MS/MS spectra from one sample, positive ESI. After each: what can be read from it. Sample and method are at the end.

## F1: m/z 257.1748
strong (>30%): 79.0540 [C6H7+ loss of C8H18O4] 97.1014 [C7H13+ loss of C7H12O4] 107.0842 107.0879 125.0964 [C8H13O+ loss of C6H12O3] 257.1735 [C14H25O4+ (precursor)]
medium (5-30%): 55.0549 [C4H7+] 69.0708 [C5H9+ loss of C9H16O4] 81.0699 [C6H9+ loss of C8H16O4] 83.0483 [C5H7O+ loss of C9H18O3] 83.0854 [C6H11+ loss of C8H14O4] 91.0544 [C7H7+ loss of C7H18O4] 109.0644 [C7H9O+ loss of C7H16O3] 109.1008 [C8H13+ loss of C6H12O4] 121.0672 126.1007 135.0804 [C9H11O+ loss of C5H14O3] 157.1012 [C12H13+ loss of C2H12O4]
What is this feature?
Ion formula C14H25O4+; adduct and structure open. Retention 7.1 min. Energy setting: 15.
Chance of each structure for C14H24O4 [M+H]+: 1,7-dioxacyclohexadecane-8,16-dione, O=C1CCCCCCCC(=O)OCCCCCO1 0.25; 3,3-dimethyl-1,5-dioxacyclotetradecane-6,14-dione, CC1(C)COC(=O)CCCCCCCC(=O)OC1 0.23; none of these 0.52

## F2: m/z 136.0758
strong (>30%): 91.0545 [C7H7+ loss of CH3NO] 98.9837
medium (5-30%): 65.9012 77.0396 [C6H5+ loss of C2H5NO] 92.0564 103.0450 107.0483 [C7H7O+ loss of CH3N] 108.0518 109.0500 109.0656 [C7H9O+ loss of HCN] 110.9954
Identity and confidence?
Ion formula C8H10NO+; adduct and structure open. Retention 1.1 min. Energy setting: 15.

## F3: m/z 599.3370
strong (>30%): 70.0652 [C4H8N+] 86.0964 [C5H12N+] 141.1024 [C7H13N2O+] 169.0972 [C8H13N2O2+] 201.1233 [C9H17N2O3+] 282.1808 [C14H24N3O3+] 371.2285 397.2069
medium (5-30%): 138.0900 142.1048 157.1340 [C8H17N2O+] 203.1373 229.1181 [C10H17N2O4+] 284.1242 [C12H18N3O5+] 326.1696 372.2296 510.2883 511.2927
Identity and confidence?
C27H47N6O9+; most likely C27H46N6O9 as [M+H]+. No structure assigned. Likely class: Polypeptides. Retention 3.0 min. Energy setting: 15.

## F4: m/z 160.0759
strong (>30%): 103.0532 105.0698 [C8H9+ loss of C2HNO] 115.0553 [C9H7+ loss of CH3NO] 117.0571 [C8H7N+•] 137.9692 142.0661 [C10H8N+ loss of H2O] 160.0767 [C10H10NO+ (precursor)]
medium (5-30%): 83.8854 93.0192 108.0440 [C6H6NO+ loss of C4H4] 130.0631 131.0759 132.0570 [C9H8O+•] 132.0798 143.1718 147.9928 150.9280 151.8260
What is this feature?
Ion formula C10H10NO+; adduct and structure open. Retention 1.6 min. Energy setting: 15.
Chance of each structure for C10H9NO [M+H]+: 8-Hydroxyquinaldine, Cc1ccc2cccc(O)c2n1 0.22; tiliquinol, Cc1ccc(O)c2ncccc12 0.09; 4-aminonaphthalen-1-ol, Nc1ccc(O)c2ccccc12 0.04; none of these 0.65

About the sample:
Acquired on: Waters SYNAPT G2-S
